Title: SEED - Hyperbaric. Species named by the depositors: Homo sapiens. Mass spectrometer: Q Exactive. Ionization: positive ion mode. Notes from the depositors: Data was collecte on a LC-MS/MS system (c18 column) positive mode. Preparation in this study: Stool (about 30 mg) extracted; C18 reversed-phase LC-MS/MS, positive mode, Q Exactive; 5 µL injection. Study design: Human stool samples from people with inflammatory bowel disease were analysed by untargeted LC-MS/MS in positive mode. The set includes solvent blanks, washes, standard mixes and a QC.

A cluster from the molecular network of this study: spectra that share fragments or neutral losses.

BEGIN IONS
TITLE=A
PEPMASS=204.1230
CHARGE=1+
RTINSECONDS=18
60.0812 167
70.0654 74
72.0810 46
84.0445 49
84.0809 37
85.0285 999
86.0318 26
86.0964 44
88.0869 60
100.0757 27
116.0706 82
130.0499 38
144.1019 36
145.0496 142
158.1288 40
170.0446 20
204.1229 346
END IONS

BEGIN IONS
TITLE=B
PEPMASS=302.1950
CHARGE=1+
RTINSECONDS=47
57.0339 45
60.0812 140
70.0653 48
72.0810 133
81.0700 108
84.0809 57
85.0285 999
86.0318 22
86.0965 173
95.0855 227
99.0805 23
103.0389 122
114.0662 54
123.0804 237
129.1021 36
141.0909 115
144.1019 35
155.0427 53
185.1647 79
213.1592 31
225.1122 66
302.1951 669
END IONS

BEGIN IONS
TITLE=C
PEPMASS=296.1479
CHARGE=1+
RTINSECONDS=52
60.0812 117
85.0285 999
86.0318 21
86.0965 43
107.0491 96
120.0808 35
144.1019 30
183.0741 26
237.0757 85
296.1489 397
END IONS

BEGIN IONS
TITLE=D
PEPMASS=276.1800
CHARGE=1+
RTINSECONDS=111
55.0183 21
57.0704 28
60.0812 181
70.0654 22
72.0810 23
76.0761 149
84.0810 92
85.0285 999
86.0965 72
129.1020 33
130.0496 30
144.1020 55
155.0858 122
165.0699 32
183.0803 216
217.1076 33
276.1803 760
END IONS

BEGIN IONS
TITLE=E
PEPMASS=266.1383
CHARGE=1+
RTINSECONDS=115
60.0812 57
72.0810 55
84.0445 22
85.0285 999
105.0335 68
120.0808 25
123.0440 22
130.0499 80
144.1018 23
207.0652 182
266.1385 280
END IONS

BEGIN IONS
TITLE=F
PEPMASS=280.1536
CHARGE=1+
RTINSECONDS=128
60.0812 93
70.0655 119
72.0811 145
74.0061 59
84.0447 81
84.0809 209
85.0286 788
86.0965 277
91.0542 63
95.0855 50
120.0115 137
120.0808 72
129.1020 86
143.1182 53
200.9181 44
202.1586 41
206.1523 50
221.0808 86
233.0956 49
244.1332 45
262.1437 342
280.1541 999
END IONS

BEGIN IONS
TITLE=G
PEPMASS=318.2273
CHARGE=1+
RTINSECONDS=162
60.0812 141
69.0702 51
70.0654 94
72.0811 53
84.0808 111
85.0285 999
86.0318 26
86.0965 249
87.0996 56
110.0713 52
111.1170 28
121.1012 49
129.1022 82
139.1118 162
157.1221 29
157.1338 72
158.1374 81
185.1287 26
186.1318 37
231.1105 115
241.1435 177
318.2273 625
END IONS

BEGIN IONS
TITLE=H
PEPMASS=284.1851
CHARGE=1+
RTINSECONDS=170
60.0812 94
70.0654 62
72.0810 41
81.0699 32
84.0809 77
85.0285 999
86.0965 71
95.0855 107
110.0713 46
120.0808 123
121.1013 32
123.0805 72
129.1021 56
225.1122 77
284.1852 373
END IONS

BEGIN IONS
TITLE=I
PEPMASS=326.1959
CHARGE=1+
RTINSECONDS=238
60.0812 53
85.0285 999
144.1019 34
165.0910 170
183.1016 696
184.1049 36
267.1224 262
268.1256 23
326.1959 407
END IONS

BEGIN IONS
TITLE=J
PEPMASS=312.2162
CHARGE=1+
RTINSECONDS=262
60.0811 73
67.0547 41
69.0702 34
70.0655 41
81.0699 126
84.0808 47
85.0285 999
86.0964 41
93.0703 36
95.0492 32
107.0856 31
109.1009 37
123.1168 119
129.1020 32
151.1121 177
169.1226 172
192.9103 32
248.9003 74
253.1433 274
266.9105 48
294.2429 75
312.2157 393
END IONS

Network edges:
H - E: 18.0468 (+CH6)
C - E: 30.0095 (+CH2O)
E - A: 62.0154 (+C5H2)
I - E: 60.0576 (+C3H8O)
B - H: 18.0099 (+H2O)
J - H: 28.0311 (+C2H4)
H - F: 4.0315 (+H4)
D - A: 72.0570 (+C4H8O)
G - B: 16.0323 (+CH4)

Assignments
E: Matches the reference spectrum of Benzoyl-carnitine. Formula C14H20NO4, ion [M]+, structure C[N+](C)(C)CC(CC(=O)O)OC(=O)c1ccccc1. (Benzene and substituted derivatives)
H: acylcarnitine; CAR 8:2; C15H25NO4; [M+H]+.
C: Composition C15H22NO5+; not identified further. Class: Fatty Acyls.
A: Composition C9H18NO4+; not identified further.
I: Level 3: CAR 10:3;O | C17H27NO5 | [M+H]+. The places of the oxygens and of any double bond are not determined.
B: [M+H]+ of CAR 8:1;O, C15H27NO5 (rule-based lipid annotation).
J: Level 3: CAR 10:2 | C17H29NO4 | [M+H]+.
F: Composition C15H22NO4+; not identified further.
D: CAR 6:0;O, C13H25NO5, [M+H]+; acylcarnitine by its class-specific fragments.
G: [M+H]+ of CAR 9:0;O, C16H31NO5 (rule-based lipid annotation).
